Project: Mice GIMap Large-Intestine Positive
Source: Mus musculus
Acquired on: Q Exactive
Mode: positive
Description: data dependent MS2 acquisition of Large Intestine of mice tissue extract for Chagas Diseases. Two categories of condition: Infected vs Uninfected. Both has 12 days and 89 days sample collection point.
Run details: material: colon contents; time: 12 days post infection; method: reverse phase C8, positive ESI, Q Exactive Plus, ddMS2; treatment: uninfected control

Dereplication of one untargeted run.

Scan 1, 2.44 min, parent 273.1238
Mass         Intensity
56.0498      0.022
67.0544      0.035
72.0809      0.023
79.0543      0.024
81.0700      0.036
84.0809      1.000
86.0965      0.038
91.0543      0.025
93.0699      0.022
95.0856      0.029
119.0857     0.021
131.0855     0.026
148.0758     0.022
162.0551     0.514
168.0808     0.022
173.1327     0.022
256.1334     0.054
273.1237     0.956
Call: Ion formula probably C15H17N2O3+.
Possible structures for C15H16N2O3 [M+H]+ (probability): 0.07 N-(2-oxochromen-6-yl)piperidine-2-carboxamide, O=C(Nc1ccc2oc(=O)ccc2c1)C1CCCCN1 | 0.04 1-oxo-2-[(3S)-2-oxoazepan-3-yl]-3H-isoindole-4-carbaldehyde, O=Cc1cccc2c1CN(C1CCCCNC1=O)C2=O | 0.03 4-methyl-2-[(3S)-2-oxoazepan-3-yl]isoindole-1,3-dione, Cc1cccc2c1C(=O)N(C1CCCCNC1=O)C2=O | 0.86 something else
Fragment ions: 273.1237 C15H17N2O3+ (precursor) | 162.0551 C9H8NO2+ | 84.0809 C5H10N+

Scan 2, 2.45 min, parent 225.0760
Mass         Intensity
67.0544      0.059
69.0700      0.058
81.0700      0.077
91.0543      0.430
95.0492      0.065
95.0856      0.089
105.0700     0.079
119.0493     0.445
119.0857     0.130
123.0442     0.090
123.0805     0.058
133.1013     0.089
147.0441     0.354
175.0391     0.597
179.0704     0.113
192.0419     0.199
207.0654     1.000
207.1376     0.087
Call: C11H12O5, [M+H]+: Sinapic acid or an isomer (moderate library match). O(C)c1cc(C=CC(=O)O)cc(OC)c1O.
Fragment ions: 207.0654 C11H11O4+ | 192.0419 C10H8O4+• | 179.0704 C10H11O3+ | 175.0391 C10H7O3+ | 147.0441 C9H7O2+ | 123.0442 C7H7O2+ | 119.0493 C8H7O+ | 95.0492 C6H7O+ | 91.0543 C7H7+

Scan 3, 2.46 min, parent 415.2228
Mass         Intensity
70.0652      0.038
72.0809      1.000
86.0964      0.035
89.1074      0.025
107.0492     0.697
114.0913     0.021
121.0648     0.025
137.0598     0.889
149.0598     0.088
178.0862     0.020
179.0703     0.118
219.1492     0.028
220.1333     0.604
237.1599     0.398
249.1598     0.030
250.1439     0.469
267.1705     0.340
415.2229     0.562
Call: C23H31N2O5+; most likely C23H30N2O5 as [M+H]+. No structure assigned.
Possible structures for C23H30N2O5 [M+H]+ (probability): 0.21 COc1cc(CCC(=O)NCCCCNC(=O)CCc2ccc(O)cc2)ccc1O (in silico) | 0.79 something else
Fragment ions: 415.2229 C23H31N2O5+ (precursor) | 267.1705 C14H23N2O3+ | 250.1439 C14H20NO3+ | 237.1599 C13H21N2O2+ | 220.1333 C13H18NO2+ | 179.0703 C10H11O3+ | 149.0598 C9H9O2+ | 137.0598 C8H9O2+ | 107.0492 C7H7O+ | 72.0809 C4H10N+

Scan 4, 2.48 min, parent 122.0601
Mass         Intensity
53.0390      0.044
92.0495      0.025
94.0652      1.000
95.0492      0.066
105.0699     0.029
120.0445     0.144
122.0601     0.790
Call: C7H8NO+; most likely C7H7NO as [M+H]+. No structure assigned. Class: Benzene and substituted derivatives.
Possible structures for C7H7NO [M+H]+ (probability): 0.42 Formanilide, O=CNc1ccccc1 | 0.12 4-Aminobenzaldehyde, Nc1ccc(C=O)cc1 | 0.46 something else
Fragment ions: 122.0601 C7H8NO+ (precursor) | 95.0492 C6H7O+ | 94.0652 C6H8N+ | 53.0390 C4H5+

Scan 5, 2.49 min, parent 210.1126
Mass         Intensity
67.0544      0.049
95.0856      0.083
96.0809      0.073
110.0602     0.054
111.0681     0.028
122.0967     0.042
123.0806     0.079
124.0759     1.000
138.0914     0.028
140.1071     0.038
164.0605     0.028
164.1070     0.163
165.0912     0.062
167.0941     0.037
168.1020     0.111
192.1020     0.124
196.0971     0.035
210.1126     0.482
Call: C11H16NO3+; most likely C11H15NO3 as [M+H]+. No structure assigned.
Fragment ions: 210.1126 C11H16NO3+ (precursor) | 192.1020 C11H14NO2+ | 168.1020 C9H14NO2+ | 165.0912 C10H13O2+ | 164.1070 C10H14NO+ | 124.0759 C7H10NO+ | 123.0806 C8H11O+ | 122.0967 C8H12N+ | 110.0602 C6H8NO+ | 96.0809 C6H10N+ | 95.0856 C7H11+ | 67.0544 C5H7+

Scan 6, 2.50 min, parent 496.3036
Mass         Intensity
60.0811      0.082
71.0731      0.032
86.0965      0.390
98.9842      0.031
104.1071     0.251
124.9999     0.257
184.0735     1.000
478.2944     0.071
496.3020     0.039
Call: [M+H]+ of PC 15:0, C23H46NO8P.
Fragment ions: 496.3020 C23H47NO8P+ (precursor) | 478.2944 C23H45NO7P+ | 184.0735 C5H15NO4P+ | 124.9999 C2H6O4P+ | 104.1071 C5H14NO+ | 86.0965 C5H12N+ | 60.0811 C3H10N+

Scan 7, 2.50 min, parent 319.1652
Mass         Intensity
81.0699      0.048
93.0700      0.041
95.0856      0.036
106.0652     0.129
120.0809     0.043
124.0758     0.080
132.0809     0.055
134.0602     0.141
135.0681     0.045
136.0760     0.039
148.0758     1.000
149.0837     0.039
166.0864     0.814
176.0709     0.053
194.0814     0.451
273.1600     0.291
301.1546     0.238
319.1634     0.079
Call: C17H23N2O4+; most likely C17H22N2O4 as [M+H]+. No structure assigned.
Fragment ions: 319.1634 C17H23N2O4+ (precursor) | 301.1546 C17H21N2O3+ | 273.1600 C16H21N2O2+ | 194.0814 C10H12NO3+ | 176.0709 C10H10NO2+ | 166.0864 C9H12NO2+ | 148.0758 C9H10NO+ | 134.0602 C8H8NO+ | 132.0809 C9H10N+ | 124.0758 C7H10NO+ | 120.0809 C8H10N+ | 106.0652 C7H8N+ | 93.0700 C7H9+ | 81.0699 C6H9+

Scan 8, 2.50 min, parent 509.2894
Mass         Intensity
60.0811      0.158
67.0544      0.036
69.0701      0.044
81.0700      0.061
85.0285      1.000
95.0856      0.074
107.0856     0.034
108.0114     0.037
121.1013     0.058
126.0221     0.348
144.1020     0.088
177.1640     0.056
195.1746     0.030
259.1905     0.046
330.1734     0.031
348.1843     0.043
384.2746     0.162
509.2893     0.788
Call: C23H45N2O8S+; most likely C23H44N2O8S as [M+H]+. No structure assigned. Class: Fatty Acyls.
Possible structures for C23H44N2O8S [M+H]+ (probability): 0.22 C[N+](C)(C)CC(CC(=O)[O-])OC(=O)CCCCCCCCCCCCC(=O)NCCS(=O)(=O)O (in silico) | 0.78 something else
Fragment ions: 509.2893 C23H45N2O8S+ (precursor) | 384.2746 C21H38NO5+ | 348.1843 C16H30NO5S+ | 259.1905 C14H27O4+ | 177.1640 C13H21+ | 144.1020 C7H14NO2+ | 126.0221 C2H8NO3S+ | 121.1013 C9H13+ | 95.0856 C7H11+ | 85.0285 C4H5O2+ | 81.0700 C6H9+ | 69.0701 C5H9+ | 60.0811 C3H10N+

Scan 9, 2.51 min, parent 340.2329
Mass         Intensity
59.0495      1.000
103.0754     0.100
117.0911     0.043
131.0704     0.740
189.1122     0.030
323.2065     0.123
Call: C15H34NO7+; most likely C15H30O7 as [M+NH4]+. No structure assigned.
Possible structures for C15H30O7 [M+NH4]+ (probability): 0.17 CC(O)COC(C)COC(C)COC(C)COC(C)C(=O)O (in silico) | 0.83 something else
Fragment ions: 323.2065 C15H31O7+ | 131.0704 C6H11O3+ | 117.0911 C6H13O2+ | 103.0754 C5H11O2+ | 59.0495 C3H7O+

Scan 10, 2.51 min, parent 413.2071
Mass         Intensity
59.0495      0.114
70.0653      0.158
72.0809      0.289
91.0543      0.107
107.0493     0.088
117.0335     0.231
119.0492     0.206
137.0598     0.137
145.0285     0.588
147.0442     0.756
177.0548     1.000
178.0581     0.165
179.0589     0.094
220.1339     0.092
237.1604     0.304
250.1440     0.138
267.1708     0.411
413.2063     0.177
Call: C23H29N2O5+; most likely C23H28N2O5 as [M+H]+. No structure assigned.
Possible structures for C23H28N2O5 [M+H]+ (probability): 0.16 COc1cc(C=CC(=O)NCCCCNC(=O)CCc2ccc(O)cc2)ccc1O (in silico) | 0.84 something else
Fragment ions: 413.2063 C23H29N2O5+ (precursor) | 267.1708 C14H23N2O3+ | 250.1440 C14H20NO3+ | 237.1604 C13H21N2O2+ | 220.1339 C13H18NO2+ | 177.0548 C10H9O3+ | 147.0442 C9H7O2+ | 145.0285 C9H5O2+ | 137.0598 C8H9O2+ | 119.0492 C8H7O+ | 117.0335 C8H5O+ | 107.0493 C7H7O+ | 91.0543 C7H7+ | 72.0809 C4H10N+ | 70.0653 C4H8N+ | 59.0495 C3H7O+

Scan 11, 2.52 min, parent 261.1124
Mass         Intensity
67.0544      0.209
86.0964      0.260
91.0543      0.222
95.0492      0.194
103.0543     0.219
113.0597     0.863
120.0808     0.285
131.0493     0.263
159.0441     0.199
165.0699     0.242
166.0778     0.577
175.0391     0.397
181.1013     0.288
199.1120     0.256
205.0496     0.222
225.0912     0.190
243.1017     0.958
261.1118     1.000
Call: Formula only (level 4): ion C15H17O4+; adduct uncertain.
Fragment ions: 261.1118 C15H17O4+ (precursor) | 243.1017 C15H15O3+ | 225.0912 C15H13O2+ | 205.0496 C11H9O4+ | 199.1120 C14H15O+ | 181.1013 C14H13+ | 175.0391 C10H7O3+ | 166.0778 C13H10+• | 165.0699 C13H9+ | 159.0441 C10H7O2+ | 131.0493 C9H7O+ | 113.0597 C6H9O2+ | 103.0543 C8H7+ | 95.0492 C6H7O+ | 91.0543 C7H7+ | 67.0544 C5H7+

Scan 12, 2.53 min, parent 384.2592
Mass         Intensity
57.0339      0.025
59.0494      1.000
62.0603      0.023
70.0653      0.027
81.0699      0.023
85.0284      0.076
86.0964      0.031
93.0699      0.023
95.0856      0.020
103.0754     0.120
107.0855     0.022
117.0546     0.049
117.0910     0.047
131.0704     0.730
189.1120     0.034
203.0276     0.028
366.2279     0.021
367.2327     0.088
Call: C17H38NO8+; most likely C17H34O8 as [M+NH4]+. No structure assigned.
Fragment ions: 367.2327 C17H35O8+ | 131.0704 C6H11O3+ | 117.0910 C6H13O2+ | 117.0546 C5H9O3+ | 103.0754 C5H11O2+ | 85.0284 C4H5O2+ | 59.0494 C3H7O+
